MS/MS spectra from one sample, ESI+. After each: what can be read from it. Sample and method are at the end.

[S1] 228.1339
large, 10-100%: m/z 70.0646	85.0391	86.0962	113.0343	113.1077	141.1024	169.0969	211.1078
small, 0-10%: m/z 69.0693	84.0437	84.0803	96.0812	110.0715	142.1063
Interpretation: C10H18N3O3+; most likely C10H17N3O3 as [M+H]+. No structure assigned. Likely class: Carboxylic acids and derivatives. Estimated probability 0.88. Retention 341 s.
Possible structures for C10H17N3O3 [M+H]+ (probability): 39% Cordycedipeptide A, CCC(C)C1NC(=O)C(CC(N)=O)NC1=O; 20% CC(C)CC1NC(=O)C(CC(N)=O)NC1=O; 41% none of these

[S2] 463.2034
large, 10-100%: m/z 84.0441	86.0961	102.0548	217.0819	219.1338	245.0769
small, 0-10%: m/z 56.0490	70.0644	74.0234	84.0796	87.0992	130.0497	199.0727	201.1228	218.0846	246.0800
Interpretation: Composition C18H31N4O10+; not identified further. Likely class: Polypeptides. Estimated probability 1.00. Retention 341 s.

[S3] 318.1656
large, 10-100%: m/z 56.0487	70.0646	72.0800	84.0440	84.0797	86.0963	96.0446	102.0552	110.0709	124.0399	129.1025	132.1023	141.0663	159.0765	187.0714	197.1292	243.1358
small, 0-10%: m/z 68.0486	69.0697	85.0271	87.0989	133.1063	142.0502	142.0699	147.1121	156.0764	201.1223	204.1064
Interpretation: C13H24N3O6+; most likely C13H23N3O6 as [M+H]+. No structure assigned. Likely class: Carboxylic acids and derivatives. Estimated probability 0.97. Retention 341 s.
Possible structures for C13H23N3O6 [M+H]+ (probability): 12% Gly-Glu-Leu, CC(C)CC(NC(=O)C(CCC(=O)O)NC(=O)CN)C(=O)O; 8% Gly-Glu-Ile, CCC(C)C(NC(=O)C(CCC(=O)O)NC(=O)CN)C(=O)O; 80% none of these

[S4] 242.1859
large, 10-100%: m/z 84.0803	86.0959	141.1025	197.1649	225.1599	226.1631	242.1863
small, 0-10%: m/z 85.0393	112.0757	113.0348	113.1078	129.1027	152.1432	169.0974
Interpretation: Composition C12H24N3O2+; not identified further. Estimated probability 0.96. Retention 342 s.

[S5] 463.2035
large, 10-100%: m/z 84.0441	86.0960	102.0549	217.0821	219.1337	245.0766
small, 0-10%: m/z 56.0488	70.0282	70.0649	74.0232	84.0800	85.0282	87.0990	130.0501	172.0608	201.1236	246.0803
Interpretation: Composition C18H31N4O10+; not identified further. Likely class: Polypeptides. Estimated probability 0.99. Retention 342 s.

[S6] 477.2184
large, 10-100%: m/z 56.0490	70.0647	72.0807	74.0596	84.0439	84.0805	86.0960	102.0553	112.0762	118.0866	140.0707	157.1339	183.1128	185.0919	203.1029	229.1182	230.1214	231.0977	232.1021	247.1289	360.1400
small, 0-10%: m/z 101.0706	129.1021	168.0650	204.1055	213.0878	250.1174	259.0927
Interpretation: C19H33N4O10+; most likely C19H32N4O10 as [M+H]+. No structure assigned. Likely class: Polypeptides. Estimated probability 0.98. Retention 342 s.
Possible structures for C19H32N4O10 [M+H]+ (probability): 16% CC(C)C(NC(=O)C(CCC(=O)O)NC(=O)C(CCC(=O)O)NC(=O)C(N)C(C)O)C(=O)O (in silico); 84% none of these

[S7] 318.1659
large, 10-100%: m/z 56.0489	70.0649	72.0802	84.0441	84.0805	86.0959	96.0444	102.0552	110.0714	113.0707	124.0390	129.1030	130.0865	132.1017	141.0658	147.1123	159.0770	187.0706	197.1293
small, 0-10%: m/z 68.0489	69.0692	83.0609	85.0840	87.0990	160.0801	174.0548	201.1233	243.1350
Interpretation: C13H24N3O6+; most likely C13H23N3O6 as [M+H]+. No structure assigned. Likely class: Carboxylic acids and derivatives. Estimated probability 0.96. Retention 342 s.
Possible structures for C13H23N3O6 [M+H]+ (probability): 11% Gly-Glu-Leu, CC(C)CC(NC(=O)C(CCC(=O)O)NC(=O)CN)C(=O)O; 8% Gly-Glu-Ile, CCC(C)C(NC(=O)C(CCC(=O)O)NC(=O)CN)C(=O)O; 81% none of these

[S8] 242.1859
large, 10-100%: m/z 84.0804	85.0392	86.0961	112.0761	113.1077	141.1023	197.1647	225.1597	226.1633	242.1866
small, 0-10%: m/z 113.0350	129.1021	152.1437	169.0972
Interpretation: Composition C12H24N3O2+; not identified further. Estimated probability 0.96. Retention 343 s.

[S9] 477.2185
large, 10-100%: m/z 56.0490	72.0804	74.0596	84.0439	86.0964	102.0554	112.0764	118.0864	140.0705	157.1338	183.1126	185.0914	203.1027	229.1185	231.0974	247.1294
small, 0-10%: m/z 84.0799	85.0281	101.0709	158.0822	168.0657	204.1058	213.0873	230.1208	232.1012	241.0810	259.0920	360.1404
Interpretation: C19H33N4O10+; most likely C19H32N4O10 as [M+H]+. No structure assigned. Likely class: Polypeptides. Estimated probability 0.98. Retention 343 s.
Possible structures for C19H32N4O10 [M+H]+ (probability): 16% CC(C)C(NC(=O)C(CCC(=O)O)NC(=O)C(CCC(=O)O)NC(=O)C(N)C(C)O)C(=O)O (in silico); 84% none of these

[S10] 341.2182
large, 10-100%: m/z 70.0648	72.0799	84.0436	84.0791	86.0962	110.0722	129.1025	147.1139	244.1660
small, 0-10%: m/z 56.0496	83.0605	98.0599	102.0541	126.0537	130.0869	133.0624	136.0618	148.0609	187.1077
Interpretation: Tentative: prolylprolyllysine (C16H28N4O4, [M+H]+), NCCCCC(NC(=O)C1CCCN1C(=O)C1CCCN1)C(=O)O, or a close isomer. Belongs to Organic Polymers > Polypeptides. Retention 343 s.

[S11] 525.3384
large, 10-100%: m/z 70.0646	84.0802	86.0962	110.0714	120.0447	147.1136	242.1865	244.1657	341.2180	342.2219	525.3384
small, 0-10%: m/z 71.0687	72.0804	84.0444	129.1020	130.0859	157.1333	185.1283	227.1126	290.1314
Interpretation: C25H45N6O6+; most likely C25H44N6O6 as [M+H]+. No structure assigned. Likely class: Polypeptides. Estimated probability 0.95. Retention 344 s.
Possible structures for C25H44N6O6 [M+H]+ (probability): 15% CCC(C)C(NC(=O)C(C)N)C(=O)N1CCCC1C(=O)N1CCCC1C(=O)NC(CCCCN)C(=O)O (in silico); 9% CC(C)CC(NC(=O)C(C)N)C(=O)N1CCCC1C(=O)N1CCCC1C(=O)NC(CCCCN)C(=O)O (in silico); 76% none of these

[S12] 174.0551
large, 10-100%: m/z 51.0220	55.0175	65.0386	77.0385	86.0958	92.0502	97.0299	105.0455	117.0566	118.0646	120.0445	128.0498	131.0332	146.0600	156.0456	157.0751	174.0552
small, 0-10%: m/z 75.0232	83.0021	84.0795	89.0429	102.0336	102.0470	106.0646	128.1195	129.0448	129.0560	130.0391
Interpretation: Composition C10H8NO2+; not identified further. Estimated probability 1.00. Retention 344 s.

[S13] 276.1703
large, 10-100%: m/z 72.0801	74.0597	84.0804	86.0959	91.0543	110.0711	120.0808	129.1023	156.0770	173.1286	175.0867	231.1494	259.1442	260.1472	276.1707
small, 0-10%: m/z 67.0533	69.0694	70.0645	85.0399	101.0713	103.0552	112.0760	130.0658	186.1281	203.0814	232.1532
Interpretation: Best ion formula, uncertain: C15H22N3O2+. Estimated probability 0.52. Retention 344 s.
Possible structures for C15H21N3O2 [M+H]+ (probability): 25% 3-(4-aminobutyl)-6-benzylpiperazine-2,5-dione, NCCCCC1NC(=O)C(Cc2ccccc2)NC1=O; 75% none of these

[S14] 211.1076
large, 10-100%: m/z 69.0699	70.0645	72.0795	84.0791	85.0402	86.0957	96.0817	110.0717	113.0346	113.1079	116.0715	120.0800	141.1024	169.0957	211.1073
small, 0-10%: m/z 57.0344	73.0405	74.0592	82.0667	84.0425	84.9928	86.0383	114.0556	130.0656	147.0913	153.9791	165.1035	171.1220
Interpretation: Composition C10H15N2O3+; not identified further. Estimated probability 0.94. Retention 344 s.
Possible structures for C10H14N2O3 [M+H]+ (probability): 15% 1-acetyl-3-(2-methylpropylidene)piperazine-2,5-dione, CC(=O)N1CC(=O)NC(=CC(C)C)C1=O; 85% none of these

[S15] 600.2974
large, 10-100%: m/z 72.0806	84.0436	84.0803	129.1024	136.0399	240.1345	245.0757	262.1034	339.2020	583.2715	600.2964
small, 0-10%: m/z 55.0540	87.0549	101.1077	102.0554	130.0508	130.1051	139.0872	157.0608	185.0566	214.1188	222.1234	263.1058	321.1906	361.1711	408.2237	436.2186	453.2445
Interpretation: C25H42N7O10+; most likely C25H41N7O10 as [M+H]+. No structure assigned. Likely class: Peptidomimetics. Estimated probability 0.92. Retention 345 s.
Possible structures for C25H41N7O10 [M+H]+ (probability): 18% CC(C)C(NC(=O)C(CCCCN)NC(=O)C1CCC(=O)N1)C(=O)NC(CC(N)=O)C(=O)NC(CCC(=O)O)C(=O)O (in silico); 82% none of these

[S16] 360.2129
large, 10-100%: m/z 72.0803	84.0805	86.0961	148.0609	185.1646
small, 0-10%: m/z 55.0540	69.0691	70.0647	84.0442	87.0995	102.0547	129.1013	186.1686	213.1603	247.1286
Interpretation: C16H30N3O6+; most likely C16H29N3O6 as [M+H]+. No structure assigned. Likely class: Polypeptides. Estimated probability 0.97. Retention 345 s.
Possible structures for C16H29N3O6 [M+H]+ (probability): 48% Ile-Val-Glu, CCC(C)C(N)C(=O)NC(C(=O)NC(CCC(=O)O)C(=O)O)C(C)C; 6% Leu-Val-Glu, CC(C)CC(N)C(=O)NC(C(=O)NC(CCC(=O)O)C(=O)O)C(C)C; 4% Val-Ile-Glu, CCC(C)C(NC(=O)C(N)C(C)C)C(=O)NC(CCC(=O)O)C(=O)O; 42% none of these

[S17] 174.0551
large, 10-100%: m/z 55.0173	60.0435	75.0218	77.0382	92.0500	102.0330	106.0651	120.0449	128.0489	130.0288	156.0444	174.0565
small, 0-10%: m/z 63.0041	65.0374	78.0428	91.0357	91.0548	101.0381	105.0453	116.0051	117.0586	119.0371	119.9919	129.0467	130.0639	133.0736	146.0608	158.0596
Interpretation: Composition C10H8NO2+; not identified further. Estimated probability 1.00. Retention 345 s.

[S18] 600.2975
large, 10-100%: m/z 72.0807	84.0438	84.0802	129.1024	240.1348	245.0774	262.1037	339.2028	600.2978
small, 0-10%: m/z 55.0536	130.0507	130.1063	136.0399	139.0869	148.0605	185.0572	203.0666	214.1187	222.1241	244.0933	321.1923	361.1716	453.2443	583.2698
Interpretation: C25H42N7O10+; most likely C25H41N7O10 as [M+H]+. No structure assigned. Likely class: Peptidomimetics. Estimated probability 0.92. Retention 345 s.
Possible structures for C25H41N7O10 [M+H]+ (probability): 18% CC(C)C(NC(=O)C(CCCCN)NC(=O)C1CCC(=O)N1)C(=O)NC(CC(N)=O)C(=O)NC(CCC(=O)O)C(=O)O (in silico); 82% none of these

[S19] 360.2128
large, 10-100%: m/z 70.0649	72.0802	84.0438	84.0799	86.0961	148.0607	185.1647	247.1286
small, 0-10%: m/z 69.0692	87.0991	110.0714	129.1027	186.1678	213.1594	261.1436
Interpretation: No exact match. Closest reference: Leu-Glu, CC(C)CC(N)C(=O)NC(CCC(=O)O)C(=O)O ([M+H]+ 261.1445), shifted by +99.0684 (+C5H9NO). That gives C16H29N3O6 ([M+H]+). Treat the relationship as a lead only. Retention 345 s.

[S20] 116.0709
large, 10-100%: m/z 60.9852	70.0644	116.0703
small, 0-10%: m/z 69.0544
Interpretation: Composition C5H10NO2+; not identified further. Likely class: Carboxylic acids and derivatives. May be an in-source fragment. Estimated probability 0.95. Retention 346 s.

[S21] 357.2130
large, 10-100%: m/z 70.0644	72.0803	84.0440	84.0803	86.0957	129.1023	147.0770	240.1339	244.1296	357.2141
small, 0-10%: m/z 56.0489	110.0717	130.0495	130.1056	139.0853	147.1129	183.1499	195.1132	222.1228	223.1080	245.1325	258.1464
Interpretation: Composition C16H29N4O5+; not identified further. Estimated probability 0.99. Retention 346 s.

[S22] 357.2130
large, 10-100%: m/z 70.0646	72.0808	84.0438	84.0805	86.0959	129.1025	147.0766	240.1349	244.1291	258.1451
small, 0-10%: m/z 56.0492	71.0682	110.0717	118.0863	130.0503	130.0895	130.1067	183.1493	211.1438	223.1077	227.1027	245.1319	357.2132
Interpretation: Composition C16H29N4O5+; not identified further. Estimated probability 0.99. Retention 346 s.

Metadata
Sample origin: Pseudomonas aeruginosa
Acquired on: timsTOF Pro
Run details: medium: LB medium; time: grown to OD600 about 2; method: reversed-phase C18 LC-MS, ESI positive, timsTOF Pro; material: bacterial cell pellet; extract: methanol; strain: isolate ESP088
Data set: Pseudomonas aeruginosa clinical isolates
Keywords: Pseudomonas aeruginosa
MassIVE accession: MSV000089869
